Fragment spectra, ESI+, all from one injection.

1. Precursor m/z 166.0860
77.0392:11[C6H5+ (loss of C3H7NO2)] 91.0542:20[C7H7+ (loss of C2H5NO2)] 93.0687:3 102.0460:10 103.0543:100[C8H7+ (loss of CH5NO2)] 104.0581:12 118.0640:5 119.0718:5 120.0803:29[C8H10N+ (loss of CH2O2)] 121.0844:4
ID: C9H11NO2, [M+H]+: Phenylalanine or an isomer (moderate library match). NC(Cc1ccccc1)C(=O)O. Class: Carboxylic acids and derivatives. tR 33 s.

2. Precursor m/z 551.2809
120.0804:26[C8H10N+] 158.0949:18 201.1241:84[C9H17N2O3+] 215.1397:32[C10H19N2O3+] 229.1193:73[C11H13N6+] 306.1447:100[C15H20N3O4+] 307.1472:19 323.1689:20[C14H27O8+] 369.1757:52[C16H25N4O6+] 386.2031:19[C16H28N5O6+]
ID: Likely formula C25H38N6O8 ([M+H]+, ion C25H39N6O8+). Confidence 0.92. tR 216 s.

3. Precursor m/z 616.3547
197.1267:12[C8H15N5O+•] 215.1386:66[C10H19N2O3+] 216.1422:14 225.1239:12[C11H17N2O3+] 243.1340:100[C11H19N2O4+] 244.1380:18 261.1432:9 356.2254:12 374.2300:10 485.2552:8
ID: Likely formula C28H49N5O10 ([M+H]+, ion C28H50N5O10+). Confidence 0.96. tR 237 s.

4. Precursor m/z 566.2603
120.0789:20 129.1021:21[C6H13N2O+] 159.0902:83 187.1070:27[C8H15N2O3+] 201.1225:25[C9H17N2O3+] 229.1519:25 335.1345:88[C15H19N4O5+] 352.1643:100[C20H22N3O3+] 401.1825:40[C20H25N4O5+] 476.1927:18[C25H26N5O5+ (loss of C4H10O2)]
ID: Composition C29H36N5O7+; not identified further. Likely class: Polypeptides. Confidence 0.90. tR 249 s.
Structure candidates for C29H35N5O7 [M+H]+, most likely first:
- CC(C)C(NC(=O)C(N)CC(=O)O)C(=O)NC(Cc1c[nH]c2ccccc12)C(=O)NC(Cc1ccccc1)C(=O)O (in silico), p=0.11
- CC(C)C(NC(=O)C(Cc1c[nH]c2ccccc12)NC(=O)C(N)Cc1ccccc1)C(=O)NC(CC(=O)O)C(=O)O, p=0.05
- CC(C)C(NC(=O)C(N)CC(=O)O)C(=O)NC(Cc1ccccc1)C(=O)NC(Cc1c[nH]c2ccccc12)C(=O)O (in silico), p=0.03
- something else, p=0.81

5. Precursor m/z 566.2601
120.0805:13[C8H10N+] 127.0862:6[C6H11N2O+] 130.0646:12[C9H8N+] 132.0832:10 159.0916:100[C10H11N2+] 160.0960:11 187.1073:35[C8H15N2O3+] 215.1033:8[C9H15N2O4+] 335.1382:33[C20H19N2O3+] 336.1384:11
ID: Likely formula C29H35N5O7 ([M+H]+, ion C29H36N5O7+). Likely class: Polypeptides. Confidence 0.93. tR 250 s.
Structure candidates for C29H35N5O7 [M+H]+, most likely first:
- CC(C)C(NC(=O)C(N)CC(=O)O)C(=O)NC(Cc1c[nH]c2ccccc12)C(=O)NC(Cc1ccccc1)C(=O)O (in silico), p=0.13
- CC(C)C(N)C(=O)NC(CC(=O)O)C(=O)NC(Cc1c[nH]c2ccccc12)C(=O)NC(Cc1ccccc1)C(=O)O (in silico), p=0.05
- something else, p=0.82

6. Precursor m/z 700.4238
106.0649:52[C7H8N+] 201.1238:54[C9H17N2O3+] 229.1186:100 242.1490:67[C11H20N3O3+] 333.0912:38[C24H13O2+] 341.2176:25 342.2024:70 359.2280:35[C16H31N4O5+] 470.2614:32[C21H36N5O7+] 583.3428:24[C27H47N6O8+]
ID: Composition C32H58N7O10+; not identified further. Likely class: Carboxylic acids and derivatives. Confidence 0.96. tR 262 s.

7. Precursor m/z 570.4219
86.0958:13[C5H12N+] 185.1629:35 199.1792:100 201.1231:15[C9H17N2O3+] 213.1588:14[C11H21N2O2+] 227.1729:59 228.1780:17 229.1546:11[C11H21N2O3+] 231.1727:20[C14H21N3+•] 340.2601:44[C18H34N3O3+]
ID: Likely formula C29H55N5O6 ([M+H]+, ion C29H56N5O6+). Confidence 0.92. tR 266 s.

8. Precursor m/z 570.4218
86.0964:25[C5H12N+] 185.1647:34[C10H21N2O+] 199.1802:84[C11H23N2O+] 200.1807:9 213.1596:22[C11H21N2O2+] 227.1761:100[C12H23N2O2+] 228.1774:20 231.1704:16[C11H23N2O3+] 340.2602:28[C18H34N3O3+] 341.2590:10
ID: Likely formula C29H55N5O6 ([M+H]+, ion C29H56N5O6+). Confidence 0.97. tR 267 s.

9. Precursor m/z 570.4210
86.0975:20 185.1643:29[C10H21N2O+] 199.1797:84[C11H23N2O+] 200.1845:14 201.1225:12[C9H17N2O3+] 213.1585:20 227.1745:100[C12H23N2O2+] 228.1747:11[C16H22N+] 231.1694:12[C11H23N2O3+] 340.2589:29[C18H34N3O3+]
ID: Likely formula C29H55N5O6 ([M+H]+, ion C29H56N5O6+). Confidence 0.94. tR 269 s.

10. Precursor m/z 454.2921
98.9879:5 109.1006:3 162.1057:3 166.1663:3 221.2283:3 248.9247:3 282.2771:23 283.2799:6 313.2740:100[C19H37O3+] 314.2824:13
ID: Level 3: LPE 16:0 | C21H44NO7P | [M+H]+. Branching and the place of the chain on the backbone are not determined. tR 400 s.

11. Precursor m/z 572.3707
104.1064:30[C5H14NO+] 105.1122:6 130.0677:6 131.0670:6 159.1168:11[C12H15+] 184.0727:100 215.0724:8 257.0443:6 307.0013:5 572.3649:18[C30H55NO7P+ precursor]
ID: [M+H]+ of LPC 22:4, C30H54NO7P (rule-based lipid annotation). tR 420 s.

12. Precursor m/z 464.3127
84.0803:4 95.0858:4 98.9853:5 155.0117:5 292.2981:100 293.3019:17 310.3101:25[C20H40NO+] 311.3150:5 390.2783:5 446.3009:5
ID: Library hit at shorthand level: LPE O-18:2 | C23H46NO6P | [M+H]+. Belongs to ether lysophosphatidylethanolamine. tR 423 s.

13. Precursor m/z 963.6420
198.0497:1 217.0642:1 341.3044:31[C21H41O3+] 342.3089:6 421.2714:3 464.3129:21[C23H47NO6P+] 465.3181:5 482.3228:100[C23H49NO7P+] 483.3263:25 484.3291:3
ID: Composition C46H97N2O14P2+; not identified further. Likely class: Glycerophospholipids. Confidence 0.95. tR 440 s.

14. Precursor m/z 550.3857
86.0945:3 98.9804:3 104.1064:13[C5H14NO+] 125.0006:7[C2H6O4P+] 184.0721:100 185.0766:8 201.0977:3 367.3088:3 533.3688:3 550.3840:18[C28H57NO7P+ precursor]
ID: Fragments are those of a lysophosphatidylcholine. Mass fits LPC 20:1, C28H56NO7P, as [M+H]+. tR 451 s.

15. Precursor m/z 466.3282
98.9806:2 109.1020:2 155.0107:6[C3H8O5P+] 294.3152:100[C20H40N+] 295.3167:20 296.3230:1 312.3246:22 313.3279:5 448.3174:3 466.3311:3[C23H49NO6P+ precursor]
ID: Likely formula C23H48NO6P ([M+H]+, ion C23H49NO6P+). Likely class: Glycerophospholipids. Confidence 0.98. tR 452 s.
Structure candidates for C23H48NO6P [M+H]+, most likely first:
- CCCCCCCCC=CCCCCCCCCNCCOP(=O)(O)OCC(O)CO (in silico), p=0.09
- something else, p=0.91

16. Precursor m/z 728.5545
146.9785:9 184.0727:100 185.0801:5[C9H13O4+] 337.2735:25[C21H37O3+] 338.2722:7 393.2928:6 542.4875:10 544.5016:5 589.5428:4 666.4935:5
ID: Composition C41H79NO7P+; not identified further. Likely class: Glycerophospholipids. Confidence 0.94. tR 476 s.

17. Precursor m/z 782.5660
146.9813:15[C2H5NaO4P+] 184.0733:100 389.3014:4[C23H42NaO3+] 577.5158:6[C35H70NaO4+] 599.4988:12[C37H68NaO4+] 600.5026:3 722.4779:5 723.4929:10[C39H73NaO8P+ (loss of C3H9N)] 724.4914:4 782.5663:18[C42H82NNaO8P+ precursor]
ID: Composition C42H82NNaO8P+; not identified further. Likely class: Glycerophospholipids. Confidence 0.97. tR 491 s.

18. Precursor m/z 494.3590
98.9867:3 155.0108:5[C3H8O5P+] 322.3457:100[C22H44N+] 323.3480:26 324.3541:4 340.3573:17[C22H46NO+] 341.3577:7 420.3267:5 476.3471:3 494.3550:3[C25H53NO6P+ precursor]
ID: [M+H]+ of LPE O-20:1, C25H52NO6P; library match, given at the level the spectrum supports. Compound class: ether lysophosphatidylethanolamine. tR 500 s.

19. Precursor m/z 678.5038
138.0540:7[C7H8NO2+] 168.0644:5 184.0738:100 185.0789:6 439.2038:5 493.3567:5 495.2702:11 496.2604:5 551.3265:18 607.3923:24
ID: [M+H]+ of PC 28:0, C36H72NO8P (rule-based lipid annotation). tR 502 s.

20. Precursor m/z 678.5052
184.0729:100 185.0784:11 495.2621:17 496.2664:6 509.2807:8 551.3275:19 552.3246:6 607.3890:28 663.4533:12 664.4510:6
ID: PC 28:0, C36H72NO8P, [M+H]+; phosphatidylcholine by its class-specific fragments. tR 507 s.

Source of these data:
Organism or sample type: Homo sapiens
Acquired on: maXis
Run details: method: Bruker maXis Impact II, C18 reversed-phase LC-MS/MS; extract: ethyl acetate and methanol; clinical group: cystic fibrosis; material: sputum
Title: Longitudinal CF Sputum Samples
Keywords: Cystic Fibrosis
